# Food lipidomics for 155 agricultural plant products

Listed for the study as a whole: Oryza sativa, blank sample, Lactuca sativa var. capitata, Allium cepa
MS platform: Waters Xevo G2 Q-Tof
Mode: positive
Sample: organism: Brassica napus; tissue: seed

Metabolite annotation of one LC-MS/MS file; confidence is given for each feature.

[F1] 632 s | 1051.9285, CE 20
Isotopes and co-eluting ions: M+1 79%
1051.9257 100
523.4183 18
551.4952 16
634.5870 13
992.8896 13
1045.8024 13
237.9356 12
Not annotated.

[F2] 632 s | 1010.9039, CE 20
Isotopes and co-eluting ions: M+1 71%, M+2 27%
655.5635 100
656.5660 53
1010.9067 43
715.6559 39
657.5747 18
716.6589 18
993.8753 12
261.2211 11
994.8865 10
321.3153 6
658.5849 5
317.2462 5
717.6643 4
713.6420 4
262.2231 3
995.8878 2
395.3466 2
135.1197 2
triacylglycerol; TG 62:5; C65H116O6; [M+NH4]+.
Peak assignments: 261.2211 = C18H29O+; 317.2462 = C21H33O2+; 321.3153 = C22H41O+; 655.5635 = C43H75O4+; 715.6559 = C47H87O4+; 1010.9067 = C65H120NO6+ (precursor)

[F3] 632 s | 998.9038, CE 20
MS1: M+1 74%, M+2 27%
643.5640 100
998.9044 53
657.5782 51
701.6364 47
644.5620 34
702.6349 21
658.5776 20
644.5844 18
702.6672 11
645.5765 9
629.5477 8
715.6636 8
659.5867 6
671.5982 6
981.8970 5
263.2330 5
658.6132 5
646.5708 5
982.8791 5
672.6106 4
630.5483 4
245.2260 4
Ion formula C64H120NO6+; adduct and structure open. Class: Glycerolipids. Estimated probability 0.99.
Peak assignments: 245.2260 = C18H29+; 629.5477 = C41H73O4+; 643.5640 = C42H75O4+; 644.5620 = C41H74NO4+; 644.5844 = C38H78NO6+; 657.5782 = C43H77O4+; 658.5776 = C42H76NO4+; 658.6132 = C43H80NO3+; 671.5982 = C44H79O4+; 672.6106 = C40H82NO6+; 715.6636 = C47H87O4+; 982.8791 = C63H116NO6+ (CH4 lost); 998.9044 = C64H120NO6+ (precursor)

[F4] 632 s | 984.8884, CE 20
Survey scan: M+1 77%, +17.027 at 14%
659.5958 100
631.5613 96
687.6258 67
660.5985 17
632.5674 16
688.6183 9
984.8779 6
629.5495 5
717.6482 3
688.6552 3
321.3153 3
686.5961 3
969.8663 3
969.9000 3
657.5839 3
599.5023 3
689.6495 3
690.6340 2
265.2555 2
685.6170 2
triacylglycerol; TG 60:4; C63H114O6; [M+NH4]+.
Peak assignments: 629.5495 = C41H73O4+; 659.5958 = C43H79O4+; 687.6258 = C45H83O4+

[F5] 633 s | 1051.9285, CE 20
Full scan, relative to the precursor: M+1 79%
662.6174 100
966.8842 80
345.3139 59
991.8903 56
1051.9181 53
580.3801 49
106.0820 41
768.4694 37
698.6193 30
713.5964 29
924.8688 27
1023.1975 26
Ion formula C67H123N2O6+; adduct and structure open. This ion alone may not settle the call. Estimated probability 0.94.
Peak assignments: 345.3139 = C24H41O+; 713.5964 = C45H79NO5+•; 924.8688 = C61H114NO4+; 966.8842 = C63H116NO5+ (C4H7NO lost); 991.8903 = C65H117NO5+•

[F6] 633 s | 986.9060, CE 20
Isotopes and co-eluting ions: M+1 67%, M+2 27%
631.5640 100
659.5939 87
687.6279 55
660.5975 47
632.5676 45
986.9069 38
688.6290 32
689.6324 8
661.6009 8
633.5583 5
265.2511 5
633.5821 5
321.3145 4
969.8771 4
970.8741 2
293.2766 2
Lipid: TG 60:3 (C63H116O6, [M+NH4]+).
Peak assignments: 265.2511 = C18H33O+; 321.3145 = C22H41O+; 631.5640 = C41H75O4+; 633.5821 = C41H77O4+; 659.5939 = C43H79O4+; 687.6279 = C45H83O4+; 986.9069 = C63H120NO6+ (precursor)

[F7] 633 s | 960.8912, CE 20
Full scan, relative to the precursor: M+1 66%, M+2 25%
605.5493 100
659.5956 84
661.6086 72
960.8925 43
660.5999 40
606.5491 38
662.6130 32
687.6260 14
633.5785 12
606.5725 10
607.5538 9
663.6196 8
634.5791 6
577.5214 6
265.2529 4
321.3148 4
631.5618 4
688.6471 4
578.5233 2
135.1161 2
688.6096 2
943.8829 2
Ion formula C61H118NO6+; adduct and structure open. Class: Glycerolipids. Estimated probability 1.00.
Peak assignments: 265.2529 = C18H33O+; 321.3148 = C22H41O+; 577.5214 = C37H69O4+; 605.5493 = C39H73O4+; 606.5491 = C38H72NO4+; 633.5785 = C41H77O4+; 634.5791 = C40H76NO4+; 659.5956 = C43H79O4+; 687.6260 = C45H83O4+; 960.8925 = C61H118NO6+ (precursor)

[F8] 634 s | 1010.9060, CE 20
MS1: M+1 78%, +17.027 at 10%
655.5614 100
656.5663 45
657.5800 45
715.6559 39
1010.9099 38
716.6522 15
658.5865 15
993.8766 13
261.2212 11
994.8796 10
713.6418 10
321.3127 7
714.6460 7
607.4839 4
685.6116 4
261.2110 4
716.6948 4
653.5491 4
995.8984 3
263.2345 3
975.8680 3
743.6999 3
Lipid: TG 62:5 (C65H116O6, [M+NH4]+).
Peak assignments: 261.2212 = C18H29O+; 657.5800 = C43H77O4+; 658.5865 = C43H78O4+•; 685.6116 = C45H81O4+; 713.6418 = C47H85O4+; 715.6559 = C47H87O4+; 716.6522 = C46H86NO4+; 994.8796 = C64H116NO6+ (CH4 lost); 1010.9099 = C65H120NO6+ (precursor)

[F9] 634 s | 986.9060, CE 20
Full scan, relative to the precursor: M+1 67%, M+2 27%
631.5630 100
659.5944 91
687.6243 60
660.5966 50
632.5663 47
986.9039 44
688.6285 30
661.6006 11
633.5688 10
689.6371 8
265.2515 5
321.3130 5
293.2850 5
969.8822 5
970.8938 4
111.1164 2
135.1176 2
Ion formula C63H120NO6+; adduct and structure open. Class: Glycerolipids. Estimated probability 0.98.
Peak assignments: 265.2515 = C18H33O+; 293.2850 = C20H37O+; 631.5630 = C41H75O4+; 659.5944 = C43H79O4+; 660.5966 = C42H78NO4+; 969.8822 = C63H117O6+ (NH3 lost); 986.9039 = C63H120NO6+ (precursor)

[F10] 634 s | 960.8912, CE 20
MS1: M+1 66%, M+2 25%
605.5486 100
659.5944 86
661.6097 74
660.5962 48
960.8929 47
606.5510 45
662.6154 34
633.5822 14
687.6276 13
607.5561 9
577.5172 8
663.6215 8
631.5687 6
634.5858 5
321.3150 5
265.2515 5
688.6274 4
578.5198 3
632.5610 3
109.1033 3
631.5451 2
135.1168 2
Ion formula C61H118NO6+; adduct and structure open. Class: Glycerolipids. Estimated probability 1.00.
Peak assignments: 265.2515 = C18H33O+; 321.3150 = C22H41O+; 577.5172 = C37H69O4+; 605.5486 = C39H73O4+; 631.5687 = C41H75O4+; 633.5822 = C41H77O4+; 659.5944 = C43H79O4+; 660.5962 = C42H78NO4+; 661.6097 = C43H81O4+; 687.6276 = C45H83O4+; 688.6274 = C44H82NO4+; 960.8929 = C61H118NO6+ (precursor)

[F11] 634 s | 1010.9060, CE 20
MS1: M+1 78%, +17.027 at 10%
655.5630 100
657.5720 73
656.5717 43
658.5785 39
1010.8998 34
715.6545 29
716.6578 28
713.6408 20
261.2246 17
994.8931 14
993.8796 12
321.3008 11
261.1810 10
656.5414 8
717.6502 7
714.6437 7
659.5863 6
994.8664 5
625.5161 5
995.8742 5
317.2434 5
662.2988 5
Ion formula C65H120NO6+; adduct and structure open. Class: Glycerolipids. Estimated probability 0.99.
Peak assignments: 625.5161 = C41H69O4+; 655.5630 = C43H75O4+; 656.5717 = C43H76O4+•; 657.5720 = C42H75NO4+•; 658.5785 = C42H76NO4+; 713.6408 = C47H85O4+; 716.6578 = C46H86NO4+; 993.8796 = C65H117O6+ (NH3 lost); 994.8931 = C65H118O6+•; 1010.8998 = C65H120NO6+ (precursor)

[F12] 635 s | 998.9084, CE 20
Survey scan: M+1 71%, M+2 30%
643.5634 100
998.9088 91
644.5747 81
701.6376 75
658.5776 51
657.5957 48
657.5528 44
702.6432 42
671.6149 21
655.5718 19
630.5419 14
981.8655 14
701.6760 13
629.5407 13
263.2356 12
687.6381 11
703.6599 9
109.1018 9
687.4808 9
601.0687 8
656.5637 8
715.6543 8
Ion formula C64H120NO6+; adduct and structure open. Class: Glycerolipids. Estimated probability 0.96.
Peak assignments: 109.1018 = C8H13+; 263.2356 = C18H31O+; 629.5407 = C40H71NO4+•; 630.5419 = C40H72NO4+; 643.5634 = C42H75O4+; 644.5747 = C42H76O4+•; 656.5637 = C42H74NO4+; 658.5776 = C42H76NO4+; 671.6149 = C41H83O6+; 702.6432 = C45H84NO4+; 703.6599 = C46H87O4+; 998.9088 = C64H120NO6+ (precursor)

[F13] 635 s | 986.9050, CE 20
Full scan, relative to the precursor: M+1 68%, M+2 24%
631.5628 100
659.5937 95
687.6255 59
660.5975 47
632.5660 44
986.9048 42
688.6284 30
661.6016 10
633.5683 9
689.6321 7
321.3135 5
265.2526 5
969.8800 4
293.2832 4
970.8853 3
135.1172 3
[M+NH4]+ of TG 60:3, C63H116O6 (rule-based lipid annotation). Sum composition; the individual chains are not resolved.
Peak assignments: 265.2526 = C18H33O+; 293.2832 = C20H37O+; 321.3135 = C22H41O+; 631.5628 = C41H75O4+; 659.5937 = C43H79O4+; 687.6255 = C45H83O4+; 969.8800 = C63H117O6+ (NH3 lost); 986.9048 = C63H120NO6+ (precursor)

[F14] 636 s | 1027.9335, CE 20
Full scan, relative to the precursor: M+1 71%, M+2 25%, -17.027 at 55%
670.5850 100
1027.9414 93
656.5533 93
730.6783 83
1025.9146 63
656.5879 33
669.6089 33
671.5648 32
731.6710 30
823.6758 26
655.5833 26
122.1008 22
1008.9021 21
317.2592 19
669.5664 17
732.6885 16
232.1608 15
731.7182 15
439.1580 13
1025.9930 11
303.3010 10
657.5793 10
Ion formula C65H123N2O6+; adduct and structure open. This ion alone may not settle the call. Estimated probability 0.98.
Peak assignments: 303.3010 = C17H39N2O2+; 317.2592 = C20H33N2O+; 655.5833 = C40H79O6+; 656.5879 = C42H76N2O3+•; 669.5664 = C43H75NO4+•; 669.6089 = C44H79NO3+•; 671.5648 = C43H75O5+; 732.6885 = C47H90NO4+; 1027.9414 = C65H123N2O6+ (precursor)

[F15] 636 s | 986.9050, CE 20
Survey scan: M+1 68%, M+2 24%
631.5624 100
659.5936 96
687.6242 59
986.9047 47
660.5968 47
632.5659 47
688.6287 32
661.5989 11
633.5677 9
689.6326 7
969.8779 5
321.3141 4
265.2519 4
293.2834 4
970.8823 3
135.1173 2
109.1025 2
triacylglycerol; TG 60:3; C63H116O6; [M+NH4]+.
Peak assignments: 265.2519 = C18H33O+; 293.2834 = C20H37O+; 321.3141 = C22H41O+; 631.5624 = C41H75O4+; 659.5936 = C43H79O4+; 986.9047 = C63H120NO6+ (precursor)

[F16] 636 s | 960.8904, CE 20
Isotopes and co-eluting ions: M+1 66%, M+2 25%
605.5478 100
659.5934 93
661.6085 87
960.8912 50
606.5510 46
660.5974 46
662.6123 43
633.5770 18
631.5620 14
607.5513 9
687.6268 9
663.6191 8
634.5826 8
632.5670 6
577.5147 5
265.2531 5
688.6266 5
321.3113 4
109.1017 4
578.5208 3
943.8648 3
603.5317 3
Ion formula C61H118NO6+; adduct and structure open. Class: Glycerolipids. Estimated probability 1.00.
Peak assignments: 265.2531 = C18H33O+; 605.5478 = C39H73O4+; 659.5934 = C43H79O4+; 687.6268 = C45H83O4+; 688.6266 = C44H82NO4+; 960.8912 = C61H118NO6+ (precursor)

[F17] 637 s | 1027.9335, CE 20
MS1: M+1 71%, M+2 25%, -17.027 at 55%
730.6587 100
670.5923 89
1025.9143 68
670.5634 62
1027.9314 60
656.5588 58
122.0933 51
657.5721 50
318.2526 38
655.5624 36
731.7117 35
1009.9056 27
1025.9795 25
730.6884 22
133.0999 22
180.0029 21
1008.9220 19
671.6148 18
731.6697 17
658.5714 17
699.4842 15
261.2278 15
Ion formula C65H123N2O6+; adduct and structure open. This ion alone may not settle the call. Estimated probability 0.97.
Peak assignments: 656.5588 = C42H74NO4+; 657.5721 = C42H75NO4+•; 670.5634 = C42H74N2O4+•; 670.5923 = C44H78O4+•; 671.6148 = C41H83O6+; 730.6587 = C46H86N2O4+•; 730.6884 = C44H92NO6+; 731.6697 = C46H87N2O4+; 1008.9220 = C65H120N2O5+•; 1009.9056 = C65H119NO6+•; 1027.9314 = C65H123N2O6+ (precursor)

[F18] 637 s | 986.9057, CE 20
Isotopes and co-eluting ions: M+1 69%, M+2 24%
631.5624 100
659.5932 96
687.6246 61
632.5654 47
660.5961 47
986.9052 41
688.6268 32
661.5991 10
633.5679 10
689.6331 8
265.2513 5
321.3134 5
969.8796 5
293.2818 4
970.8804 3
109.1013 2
Ion formula C63H120NO6+; adduct and structure open. Class: Glycerolipids. Estimated probability 0.98.
Peak assignments: 265.2513 = C18H33O+; 321.3134 = C22H41O+; 631.5624 = C41H75O4+; 687.6246 = C45H83O4+; 688.6268 = C44H82NO4+; 969.8796 = C63H117O6+ (NH3 lost); 986.9052 = C63H120NO6+ (precursor)

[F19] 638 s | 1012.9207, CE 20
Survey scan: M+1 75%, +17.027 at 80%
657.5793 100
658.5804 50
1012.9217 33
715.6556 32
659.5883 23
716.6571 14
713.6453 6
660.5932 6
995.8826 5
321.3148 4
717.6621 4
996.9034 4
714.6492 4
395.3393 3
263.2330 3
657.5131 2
Ion formula C65H122NO6+; adduct and structure open. Class: Glycerolipids. Estimated probability 0.99.
Peak assignments: 321.3148 = C22H41O+; 657.5793 = C43H77O4+; 659.5883 = C42H77NO4+•; 713.6453 = C47H85O4+; 715.6556 = C47H87O4+; 1012.9217 = C65H122NO6+ (precursor)

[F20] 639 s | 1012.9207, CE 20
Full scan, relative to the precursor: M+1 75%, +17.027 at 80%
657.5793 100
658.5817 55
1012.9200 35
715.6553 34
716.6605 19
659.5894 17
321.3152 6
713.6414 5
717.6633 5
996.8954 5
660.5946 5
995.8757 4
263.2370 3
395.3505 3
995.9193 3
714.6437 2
Lipid: TG 62:4 (C65H118O6, [M+NH4]+). Only the total of carbons and double bonds is known.
Peak assignments: 321.3152 = C22H41O+; 657.5793 = C43H77O4+; 713.6414 = C47H85O4+; 996.8954 = C64H118NO6+ (CH4 lost); 1012.9200 = C65H122NO6+ (precursor)

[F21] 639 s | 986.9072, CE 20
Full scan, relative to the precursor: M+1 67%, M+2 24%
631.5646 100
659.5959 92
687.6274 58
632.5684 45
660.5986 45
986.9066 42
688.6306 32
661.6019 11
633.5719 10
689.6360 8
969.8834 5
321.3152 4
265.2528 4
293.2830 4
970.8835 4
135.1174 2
[M+NH4]+ of TG 60:3, C63H116O6 (rule-based lipid annotation). Only the total of carbons and double bonds is known.
Peak assignments: 265.2528 = C18H33O+; 321.3152 = C22H41O+; 631.5646 = C41H75O4+; 659.5959 = C43H79O4+; 687.6274 = C45H83O4+; 969.8834 = C63H117O6+ (NH3 lost); 986.9066 = C63H120NO6+ (precursor)

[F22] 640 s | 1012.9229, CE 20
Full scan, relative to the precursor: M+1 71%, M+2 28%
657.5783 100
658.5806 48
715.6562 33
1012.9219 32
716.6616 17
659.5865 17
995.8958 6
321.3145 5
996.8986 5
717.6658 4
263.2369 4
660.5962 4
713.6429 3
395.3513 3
Ion formula C65H122NO6+; adduct and structure open. Class: Glycerolipids. Estimated probability 0.99.
Peak assignments: 321.3145 = C22H41O+; 657.5783 = C43H77O4+; 715.6562 = C47H87O4+; 995.8958 = C65H119O6+ (NH3 lost); 996.8986 = C64H118NO6+ (CH4 lost); 1012.9219 = C65H122NO6+ (precursor)

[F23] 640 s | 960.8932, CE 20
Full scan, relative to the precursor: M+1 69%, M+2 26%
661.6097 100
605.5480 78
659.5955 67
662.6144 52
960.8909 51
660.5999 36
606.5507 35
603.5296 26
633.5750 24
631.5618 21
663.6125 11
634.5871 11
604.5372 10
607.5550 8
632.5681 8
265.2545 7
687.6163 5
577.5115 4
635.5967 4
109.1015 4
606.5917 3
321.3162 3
Level 3: TG 58:2 | C61H114O6 | [M+NH4]+. Sum composition; the individual chains are not resolved.
Peak assignments: 605.5480 = C39H73O4+; 659.5955 = C43H79O4+; 661.6097 = C43H81O4+; 960.8909 = C61H118NO6+ (precursor)

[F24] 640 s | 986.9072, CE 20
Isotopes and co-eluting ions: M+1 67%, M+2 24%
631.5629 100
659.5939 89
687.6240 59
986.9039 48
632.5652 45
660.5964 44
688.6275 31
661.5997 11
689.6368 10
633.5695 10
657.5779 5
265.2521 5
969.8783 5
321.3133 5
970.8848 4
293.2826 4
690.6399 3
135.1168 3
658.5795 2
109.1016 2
Ion formula C63H120NO6+; adduct and structure open. Class: Glycerolipids. Estimated probability 1.00.
Peak assignments: 265.2521 = C18H33O+; 321.3133 = C22H41O+; 631.5629 = C41H75O4+; 657.5779 = C43H77O4+; 659.5939 = C43H79O4+; 688.6275 = C44H82NO4+; 970.8848 = C62H116NO6+ (CH4 lost); 986.9039 = C63H120NO6+ (precursor)

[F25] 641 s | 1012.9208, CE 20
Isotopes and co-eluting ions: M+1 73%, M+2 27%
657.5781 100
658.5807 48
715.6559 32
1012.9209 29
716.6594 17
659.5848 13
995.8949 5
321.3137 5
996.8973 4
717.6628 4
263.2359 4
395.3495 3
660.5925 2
Ion formula C65H122NO6+; adduct and structure open. Class: Glycerolipids. Estimated probability 0.99.
Peak assignments: 321.3137 = C22H41O+; 657.5781 = C43H77O4+; 715.6559 = C47H87O4+; 716.6594 = C46H86NO4+; 995.8949 = C65H119O6+ (NH3 lost); 996.8973 = C64H118NO6+ (CH4 lost); 1012.9209 = C65H122NO6+ (precursor)
